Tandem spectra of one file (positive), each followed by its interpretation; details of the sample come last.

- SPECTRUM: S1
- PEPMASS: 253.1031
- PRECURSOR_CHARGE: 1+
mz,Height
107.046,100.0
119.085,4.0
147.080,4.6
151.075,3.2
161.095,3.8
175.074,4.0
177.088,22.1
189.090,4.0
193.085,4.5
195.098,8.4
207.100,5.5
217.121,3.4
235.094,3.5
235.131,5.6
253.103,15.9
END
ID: C11H18NaO5+; most likely C11H18O5 as [M+Na]+. No structure assigned. Another ion of the same compound would help confirm this. It comes off at 4.5 min.
Annotated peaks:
- 107.046 = C5H8NaO+ loss of C6H10O4
- 119.085 = C9H11+ loss of C2H7NaO5
- 147.080 = C10H11O+ loss of CH7NaO4
- 175.074 = C11H11O2+ loss of H7NaO3
- 177.088 = C9H14NaO2+ loss of C2H4O3
- 193.085 = C11H13O3+ loss of H5NaO2
- 195.098 = C9H16NaO3+ loss of C2H2O2
- 253.103 = C11H18NaO5+ precursor

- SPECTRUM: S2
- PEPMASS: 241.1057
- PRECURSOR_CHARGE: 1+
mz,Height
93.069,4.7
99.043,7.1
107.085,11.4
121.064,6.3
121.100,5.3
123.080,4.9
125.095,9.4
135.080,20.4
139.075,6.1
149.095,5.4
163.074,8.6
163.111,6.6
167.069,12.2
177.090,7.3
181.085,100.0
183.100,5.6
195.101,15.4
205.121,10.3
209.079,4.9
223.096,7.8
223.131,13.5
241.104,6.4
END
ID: C12H17O5+; most likely C12H16O5 as [M+H]+. No structure assigned. It comes off at 4.6 min.
Annotated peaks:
- 93.069 = C7H9+ loss of C5H8O5
- 99.043 = C5H7O2+ loss of C7H10O3
- 107.085 = C8H11+ loss of C4H6O5
- 121.064 = C8H9O+ loss of C4H8O4
- 121.100 = C9H13+ loss of C3H4O5
- 123.080 = C8H11O+ loss of C4H6O4
- 125.095 = C8H13O+ loss of C4H4O4
- 135.080 = C9H11O+ loss of C3H6O4
- 139.075 = C8H11O2+ loss of C4H6O3
- 149.095 = C10H13O+ loss of C2H4O4
- 163.074 = C10H11O2+ loss of C2H6O3
- 163.111 = C11H15O+ loss of CH2O4
- 167.069 = C9H11O3+ loss of C3H6O2
- 177.090 = C11H13O2+ loss of CH2O2 + H2O
- 181.085 = C10H13O3+ loss of C2H4O2
- 183.100 = C10H15O3+ loss of C2H2O2
- 195.101 = C11H15O3+ loss of CH2O2
- 209.079 = C11H13O4+ loss of CH4O
- 223.096 = C12H15O4+ loss of H2O
- 241.104 = C12H17O5+ precursor

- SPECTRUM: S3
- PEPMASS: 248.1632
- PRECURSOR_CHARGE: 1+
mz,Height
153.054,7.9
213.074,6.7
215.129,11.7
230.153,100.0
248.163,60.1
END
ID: C15H22NO2+; most likely C15H21NO2 as [M+H]+. No structure assigned. It comes off at 4.6 min.
Annotated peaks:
- 215.129 = C14H17NO+•
- 230.153 = C15H20NO+ loss of H2O
- 248.163 = C15H22NO2+ precursor

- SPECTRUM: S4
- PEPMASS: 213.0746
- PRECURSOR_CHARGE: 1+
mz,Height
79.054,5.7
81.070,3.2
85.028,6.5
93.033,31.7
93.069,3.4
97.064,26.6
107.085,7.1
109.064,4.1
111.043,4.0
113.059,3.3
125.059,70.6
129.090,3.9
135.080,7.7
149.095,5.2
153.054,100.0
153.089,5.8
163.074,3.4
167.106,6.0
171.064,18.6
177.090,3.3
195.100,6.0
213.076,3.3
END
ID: C10H13O5+; most likely C10H12O5 as [M+H]+. No structure assigned. It comes off at 4.6 min.
Annotated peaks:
- 79.054 = C6H7+ loss of C4H6O5
- 85.028 = C4H5O2+ loss of C6H8O3
- 93.033 = C6H5O+ loss of C4H8O4
- 97.064 = C6H9O+ loss of C4H4O4
- 107.085 = C8H11+ loss of C2H2O5
- 109.064 = C7H9O+ loss of C3H4O4
- 111.043 = C6H7O2+ loss of C4H6O3
- 125.059 = C7H9O2+ loss of C3H4O3
- 135.080 = C9H11O+ loss of CH2O4
- 153.054 = C8H9O3+ loss of C2H4O2
- 171.064 = C8H11O4+ loss of C2H2O
- 213.076 = C10H13O5+ precursor

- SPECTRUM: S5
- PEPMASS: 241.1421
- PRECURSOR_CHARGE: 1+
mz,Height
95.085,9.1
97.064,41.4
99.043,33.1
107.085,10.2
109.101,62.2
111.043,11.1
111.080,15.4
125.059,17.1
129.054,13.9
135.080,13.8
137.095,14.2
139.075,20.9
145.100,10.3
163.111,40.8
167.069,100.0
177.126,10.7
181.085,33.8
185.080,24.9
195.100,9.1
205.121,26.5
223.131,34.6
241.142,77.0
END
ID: C13H21O4+; most likely C13H20O4 as [M+H]+. No structure assigned. It comes off at 4.6 min.
Annotated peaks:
- 95.085 = C7H11+ loss of C6H10O4
- 97.064 = C6H9O+ loss of C7H12O3
- 99.043 = C5H7O2+ loss of C8H14O2
- 107.085 = C8H11+ loss of C5H10O4
- 109.101 = C8H13+ loss of C5H8O4
- 111.043 = C6H7O2+ loss of C7H14O2
- 111.080 = C7H11O+ loss of C6H10O3
- 125.059 = C7H9O2+ loss of C6H12O2
- 129.054 = C6H9O3+ loss of C7H12O
- 135.080 = C9H11O+ loss of C4H10O3
- 137.095 = C9H13O+ loss of C4H8O3
- 139.075 = C8H11O2+ loss of C5H10O2
- 145.100 = C11H13+ loss of C2H8O4
- 163.111 = C11H15O+ loss of C2H6O3
- 167.069 = C9H11O3+ loss of C4H10O
- 177.126 = C12H17O+ loss of CH2O2 + H2O
- 181.085 = C10H13O3+ loss of C3H8O
- 185.080 = C9H13O4+ loss of C4H8
- 195.100 = C11H15O3+ loss of C2H6O
- 205.121 = C13H17O2+ loss of 2 H2O
- 223.131 = C13H19O3+ loss of H2O
- 241.142 = C13H21O4+ precursor

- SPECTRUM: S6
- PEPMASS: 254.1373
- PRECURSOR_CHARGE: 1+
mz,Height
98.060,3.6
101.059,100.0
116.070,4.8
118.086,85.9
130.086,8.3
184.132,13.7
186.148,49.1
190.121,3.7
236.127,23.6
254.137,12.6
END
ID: The ion is C13H20NO4+. It comes off at 4.7 min.
Annotated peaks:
- 101.059 = C5H9O2+ loss of C8H11NO2
- 116.070 = C5H10NO2+ loss of C8H10O2
- 118.086 = C5H12NO2+ loss of C8H8O2
- 130.086 = C6H12NO2+ loss of C7H8O2
- 184.132 = C10H18NO2+ loss of C3H2O2
- 236.127 = C13H18NO3+ loss of H2O
- 254.137 = C13H20NO4+ precursor

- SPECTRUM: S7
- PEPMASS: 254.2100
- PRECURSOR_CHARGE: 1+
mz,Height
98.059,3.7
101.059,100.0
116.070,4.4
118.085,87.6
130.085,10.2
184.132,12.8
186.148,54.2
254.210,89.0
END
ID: The ion is C15H28NO2+. It comes off at 4.7 min.
Annotated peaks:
- 101.059 = C5H9O2+ loss of C10H19N
- 116.070 = C5H10NO2+ loss of C10H18
- 118.085 = C5H12NO2+ loss of C10H16
- 130.085 = C6H12NO2+ loss of C9H16
- 184.132 = C10H18NO2+ loss of C5H10
- 186.148 = C10H20NO2+ loss of C5H8
- 254.210 = C15H28NO2+ precursor

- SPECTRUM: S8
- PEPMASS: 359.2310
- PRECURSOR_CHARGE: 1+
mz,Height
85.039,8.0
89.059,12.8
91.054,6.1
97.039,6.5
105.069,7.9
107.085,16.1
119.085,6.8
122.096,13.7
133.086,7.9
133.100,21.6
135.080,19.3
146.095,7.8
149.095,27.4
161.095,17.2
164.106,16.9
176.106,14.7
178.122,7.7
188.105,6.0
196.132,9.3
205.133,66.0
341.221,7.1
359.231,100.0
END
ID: The ion is C21H31N2O3+. It comes off at 4.7 min.
Annotated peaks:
- 85.039 = C3H5N2O+
- 91.054 = C7H7+
- 97.039 = C4H5N2O+
- 105.069 = C8H9+
- 107.085 = C8H11+
- 119.085 = C9H11+
- 122.096 = C8H12N+
- 133.100 = C10H13+
- 135.080 = C9H11O+
- 146.095 = C10H12N+
- 149.095 = C10H13O+
- 161.095 = C11H13O+ loss of C10H18N2O2
- 164.106 = C10H14NO+ loss of C11H17NO2
- 176.106 = C11H14NO+ loss of C10H17NO2
- 178.122 = C11H16NO+ loss of C10H15NO2
- 188.105 = C12H14NO+ loss of C9H17NO2
- 196.132 = C11H18NO2+ loss of C10H13NO
- 205.133 = C12H17N2O+ loss of C9H14O2
- 341.221 = C21H29N2O2+ loss of H2O
- 359.231 = C21H31N2O3+ precursor

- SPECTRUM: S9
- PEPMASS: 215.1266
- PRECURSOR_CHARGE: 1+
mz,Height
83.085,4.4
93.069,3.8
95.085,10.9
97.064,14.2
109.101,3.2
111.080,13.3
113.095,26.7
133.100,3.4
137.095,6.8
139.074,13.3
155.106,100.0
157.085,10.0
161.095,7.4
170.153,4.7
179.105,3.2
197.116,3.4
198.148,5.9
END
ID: The ion is C11H19O4+. Class: Keto acids and derivatives. It comes off at 4.7 min.
Annotated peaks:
- 83.085 = C6H11+ loss of C5H8O4
- 95.085 = C7H11+ loss of C4H8O4
- 97.064 = C6H9O+ loss of C5H10O3
- 111.080 = C7H11O+ loss of C4H8O3
- 113.095 = C7H13O+ loss of C4H6O3
- 137.095 = C9H13O+ loss of C2H6O3
- 139.074 = C8H11O2+ loss of C3H8O2
- 155.106 = C9H15O2+ loss of C2H4O2
- 157.085 = C8H13O3+ loss of C3H6O
- 161.095 = C11H13O+ loss of 3 H2O

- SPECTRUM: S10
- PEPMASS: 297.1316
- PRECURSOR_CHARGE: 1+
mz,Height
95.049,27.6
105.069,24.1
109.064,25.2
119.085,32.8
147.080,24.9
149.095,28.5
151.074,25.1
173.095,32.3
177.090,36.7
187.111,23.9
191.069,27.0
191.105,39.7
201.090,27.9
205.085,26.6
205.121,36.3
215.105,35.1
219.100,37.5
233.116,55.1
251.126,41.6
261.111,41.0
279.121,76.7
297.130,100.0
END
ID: C15H21O6+; most likely C15H20O6 as [M+H]+. No structure assigned. It comes off at 4.7 min.
Annotated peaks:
- 95.049 = C6H7O+
- 105.069 = C8H9+ loss of C7H12O6
- 109.064 = C7H9O+ loss of C8H12O5
- 119.085 = C9H11+ loss of C6H10O6
- 147.080 = C10H11O+ loss of C5H10O5
- 149.095 = C10H13O+ loss of C5H8O5
- 151.074 = C9H11O2+ loss of C6H10O4
- 173.095 = C12H13O+ loss of C3H8O5
- 177.090 = C11H13O2+ loss of C4H8O4
- 187.111 = C13H15O+ loss of C2H6O5
- 191.069 = C11H11O3+ loss of C4H10O3
- 191.105 = C12H15O2+ loss of C3H6O4
- 201.090 = C13H13O2+ loss of C2H8O4
- 205.085 = C12H13O3+ loss of C3H8O3
- 205.121 = C13H17O2+ loss of C2H4O4
- 215.105 = C14H15O2+ loss of CH6O4
- 219.100 = C13H15O3+ loss of C2H6O3
- 233.116 = C14H17O3+ loss of CH2O2 + H2O
- 251.126 = C14H19O4+ loss of CH2O2
- 261.111 = C15H17O4+ loss of 2 H2O
- 279.121 = C15H19O5+ loss of H2O
- 297.130 = C15H21O6+ precursor

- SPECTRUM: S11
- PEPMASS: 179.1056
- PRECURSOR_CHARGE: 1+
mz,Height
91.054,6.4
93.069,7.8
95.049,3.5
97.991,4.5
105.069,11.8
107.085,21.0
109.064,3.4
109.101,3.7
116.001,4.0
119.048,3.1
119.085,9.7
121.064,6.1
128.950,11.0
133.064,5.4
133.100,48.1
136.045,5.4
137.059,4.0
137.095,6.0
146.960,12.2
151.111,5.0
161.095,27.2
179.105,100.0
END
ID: The ion is C11H15O2+. It comes off at 4.7 min.
Annotated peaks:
- 91.054 = C7H7+ loss of C4H8O2
- 93.069 = C7H9+ loss of C4H6O2
- 95.049 = C6H7O+ loss of C5H8O
- 105.069 = C8H9+ loss of C3H6O2
- 107.085 = C8H11+ loss of C3H4O2
- 109.064 = C7H9O+ loss of C4H6O
- 109.101 = C8H13+ loss of C3H2O2
- 119.048 = C8H7O+ loss of C3H8O
- 119.085 = C9H11+ loss of C2H4O2
- 121.064 = C8H9O+ loss of C3H6O
- 133.064 = C9H9O+ loss of C2H6O
- 133.100 = C10H13+ loss of CH2O2
- 137.059 = C8H9O2+ loss of C3H6
- 137.095 = C9H13O+ loss of C2H2O
- 151.111 = C10H15O+ loss of CO
- 161.095 = C11H13O+ loss of H2O
- 179.105 = C11H15O2+ precursor

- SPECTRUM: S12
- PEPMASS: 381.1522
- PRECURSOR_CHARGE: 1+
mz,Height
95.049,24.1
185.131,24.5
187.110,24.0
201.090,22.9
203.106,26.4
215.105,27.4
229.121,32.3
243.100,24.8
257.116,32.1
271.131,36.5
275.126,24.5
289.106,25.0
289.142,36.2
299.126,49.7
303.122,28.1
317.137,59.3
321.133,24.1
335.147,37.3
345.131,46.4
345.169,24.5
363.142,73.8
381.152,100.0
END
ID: C19H25O8+; most likely C19H24O8 as [M+H]+. No structure assigned. It comes off at 4.7 min.
Annotated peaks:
- 95.049 = C6H7O+
- 185.131 = C14H17+ loss of C5H8O8
- 187.110 = C13H15O+ loss of C6H10O7
- 201.090 = C13H13O2+ loss of C6H12O6
- 203.106 = C13H15O2+ loss of C6H10O6
- 215.105 = C14H15O2+ loss of C5H10O6
- 229.121 = C15H17O2+ loss of C4H8O6
- 243.100 = C15H15O3+ loss of C4H10O5
- 257.116 = C16H17O3+ loss of C3H8O5
- 271.131 = C17H19O3+ loss of C2H6O5
- 275.126 = C16H19O4+ loss of C3H6O4
- 289.106 = C16H17O5+ loss of C3H8O3
- 289.142 = C17H21O4+ loss of C2H4O4
- 299.126 = C18H19O4+ loss of CH6O4
- 303.122 = C17H19O5+ loss of C2H6O3
- 317.137 = C18H21O5+ loss of CH2O2 + H2O
- 335.147 = C18H23O6+ loss of CH2O2
- 345.131 = C19H21O6+ loss of 2 H2O
- 363.142 = C19H23O7+ loss of H2O
- 381.152 = C19H25O8+ precursor

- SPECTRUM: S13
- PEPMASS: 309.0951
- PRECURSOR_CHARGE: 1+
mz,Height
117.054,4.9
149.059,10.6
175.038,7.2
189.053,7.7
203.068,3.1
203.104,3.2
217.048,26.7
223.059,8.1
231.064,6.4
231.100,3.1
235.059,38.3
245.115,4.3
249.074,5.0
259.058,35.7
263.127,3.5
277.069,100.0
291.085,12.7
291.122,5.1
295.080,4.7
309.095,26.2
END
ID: The ion is C15H17O7+. It comes off at 4.8 min.
Annotated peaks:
- 117.054 = C5H9O3+ loss of C10H8O4
- 149.059 = C9H9O2+ loss of C6H8O5
- 175.038 = C10H7O3+ loss of C5H10O4
- 189.053 = C11H9O3+ loss of C4H8O4
- 217.048 = C12H9O4+ loss of C3H8O3
- 223.059 = C11H11O5+ loss of C4H6O2
- 231.064 = C13H11O4+ loss of C2H6O3
- 235.059 = C12H11O5+ loss of C3H6O2
- 249.074 = C13H13O5+ loss of C2H4O2
- 259.058 = C14H11O5+ loss of CH6O2
- 277.069 = C14H13O6+ loss of CH4O
- 291.085 = C15H15O6+ loss of H2O
- 295.080 = C14H15O7+ loss of CH2
- 309.095 = C15H17O7+ precursor

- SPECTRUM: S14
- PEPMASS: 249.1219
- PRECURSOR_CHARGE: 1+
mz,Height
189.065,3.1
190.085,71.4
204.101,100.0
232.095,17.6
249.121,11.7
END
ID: C13H17N2O3+; most likely C13H16N2O3 as [M+H]+. No structure assigned. It comes off at 4.8 min.
Annotated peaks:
- 190.085 = C11H12NO2+ loss of C2H5NO
- 204.101 = C12H14NO2+ loss of CH3NO
- 232.095 = C13H14NO3+ loss of NH3
- 249.121 = C13H17N2O3+ precursor
Candidates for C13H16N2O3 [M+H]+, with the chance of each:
- 2-(5-methoxy-1,3-dimethyl-2-oxoindol-3-yl)acetamide, COc1ccc2c(c1)C(C)(CC(N)=O)C(=O)N2C: 0.30
- not listed: 0.70

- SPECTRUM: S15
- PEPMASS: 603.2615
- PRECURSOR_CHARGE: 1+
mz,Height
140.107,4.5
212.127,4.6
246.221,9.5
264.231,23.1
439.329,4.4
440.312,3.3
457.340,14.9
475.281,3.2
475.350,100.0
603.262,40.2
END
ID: Not annotated. It comes off at 4.8 min.

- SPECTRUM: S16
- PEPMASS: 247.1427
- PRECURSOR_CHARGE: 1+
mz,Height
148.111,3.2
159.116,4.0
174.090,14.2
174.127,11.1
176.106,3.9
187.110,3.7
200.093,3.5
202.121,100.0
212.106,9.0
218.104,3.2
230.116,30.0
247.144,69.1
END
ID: The ion is C14H19N2O2+. It comes off at 4.8 min.
Annotated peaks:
- 174.090 = C11H12NO+ loss of C3H7NO
- 174.127 = C12H16N+ loss of C2H3NO2
- 202.121 = C13H16NO+ loss of CH3NO
- 212.106 = C14H14NO+ loss of H2O + NH3
- 230.116 = C14H16NO2+ loss of NH3
- 247.144 = C14H19N2O2+ precursor

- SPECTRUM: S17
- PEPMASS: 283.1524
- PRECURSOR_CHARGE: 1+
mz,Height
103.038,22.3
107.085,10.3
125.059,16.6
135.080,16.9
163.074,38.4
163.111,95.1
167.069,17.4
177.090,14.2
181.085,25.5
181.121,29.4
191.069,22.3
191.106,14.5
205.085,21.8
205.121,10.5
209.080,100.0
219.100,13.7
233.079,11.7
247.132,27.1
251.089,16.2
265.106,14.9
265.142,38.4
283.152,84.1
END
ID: C15H23O5+; most likely C15H22O5 as [M+H]+. No structure assigned. It comes off at 4.8 min.
Annotated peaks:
- 103.038 = C4H7O3+ loss of C11H16O2
- 107.085 = C8H11+ loss of C7H12O5
- 125.059 = C7H9O2+ loss of C8H14O3
- 135.080 = C9H11O+ loss of C6H12O4
- 163.074 = C10H11O2+ loss of C5H12O3
- 163.111 = C11H15O+ loss of C4H8O4
- 167.069 = C9H11O3+ loss of C6H12O2
- 177.090 = C11H13O2+ loss of C4H10O3
- 181.085 = C10H13O3+ loss of C5H10O2
- 181.121 = C11H17O2+ loss of C4H6O3
- 191.106 = C12H15O2+ loss of C3H8O3
- 205.085 = C12H13O3+ loss of C3H10O2
- 205.121 = C13H17O2+ loss of C2H6O3
- 209.080 = C11H13O4+ loss of C4H10O
- 219.100 = C13H15O3+ loss of C2H8O2
- 247.132 = C15H19O3+ loss of 2 H2O
- 265.142 = C15H21O4+ loss of H2O
- 283.152 = C15H23O5+ precursor
Candidates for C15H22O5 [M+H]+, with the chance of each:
- artemisinin, CC1CCC2C(C)C(=O)OC3OC4(C)CCC1C32OO4: 0.25
- CC1CCC2C(C)C(=O)OC23C2OOC(C)(CCC13)O2: 0.09
- CC1CCC23OOC(C)(O2)C2OC3(C1)C(C)C(=O)C2C: 0.06
- Pleurospiroketal E, CC1=C2CCC(C)(O)C(O)C2OC12OC(C)(C)CC2=O: 0.06
- not listed: 0.54

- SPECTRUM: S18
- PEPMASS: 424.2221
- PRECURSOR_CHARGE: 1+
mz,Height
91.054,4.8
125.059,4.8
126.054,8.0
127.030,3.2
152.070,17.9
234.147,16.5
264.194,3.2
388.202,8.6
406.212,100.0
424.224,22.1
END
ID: C23H35ClNO4+; most likely C23H34ClNO4 as [M+H]+. No structure assigned. It comes off at 4.9 min.
Annotated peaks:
- 91.054 = C7H7+
- 125.059 = C7H9O2+
- 126.054 = C6H8NO2+
- 152.070 = C8H10NO2+
- 234.147 = C14H20NO2+ loss of C9H15ClO2
- 388.202 = C23H31ClNO2+ loss of 2 H2O
- 406.212 = C23H33ClNO3+ loss of H2O
- 424.224 = C23H35ClNO4+ precursor

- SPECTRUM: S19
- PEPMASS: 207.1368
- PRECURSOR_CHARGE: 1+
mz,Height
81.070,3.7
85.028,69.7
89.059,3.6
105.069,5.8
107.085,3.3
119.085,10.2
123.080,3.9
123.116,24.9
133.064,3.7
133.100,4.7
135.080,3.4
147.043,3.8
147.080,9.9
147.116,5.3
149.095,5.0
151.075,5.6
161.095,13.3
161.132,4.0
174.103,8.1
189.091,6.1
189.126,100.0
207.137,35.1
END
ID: The ion is C13H19O2+. It comes off at 5.0 min.
Annotated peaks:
- 85.028 = C4H5O2+ loss of C9H14
- 105.069 = C8H9+ loss of C5H10O2
- 119.085 = C9H11+ loss of C4H8O2
- 123.116 = C9H15+ loss of C4H4O2
- 133.100 = C10H13+ loss of C3H6O2
- 147.080 = C10H11O+ loss of C3H8O
- 147.116 = C11H15+ loss of C2H4O2
- 149.095 = C10H13O+ loss of C3H6O
- 151.075 = C9H11O2+ loss of C4H8
- 161.095 = C11H13O+ loss of C2H6O
- 161.132 = C12H17+ loss of CH2O2
- 189.126 = C13H17O+ loss of H2O
- 207.137 = C13H19O2+ precursor

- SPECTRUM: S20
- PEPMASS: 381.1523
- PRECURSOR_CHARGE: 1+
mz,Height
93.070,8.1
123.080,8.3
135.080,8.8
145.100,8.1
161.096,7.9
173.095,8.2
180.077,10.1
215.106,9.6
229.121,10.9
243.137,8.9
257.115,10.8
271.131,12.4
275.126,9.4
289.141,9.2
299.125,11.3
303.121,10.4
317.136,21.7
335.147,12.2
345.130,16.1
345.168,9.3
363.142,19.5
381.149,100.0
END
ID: Not annotated. It comes off at 5.0 min.

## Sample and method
Source given for the study: environmental samples
Mass spectrometer: Q Exactive
Extract: PPL solid-phase extraction
Setting: BEAST 2018 mesocosm experiment
Bloom: 3
Material: seawater dissolved organic matter
Study: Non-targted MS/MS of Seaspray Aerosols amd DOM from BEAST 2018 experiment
Keywords: DOM, Seaspray, Aerosol
Accession: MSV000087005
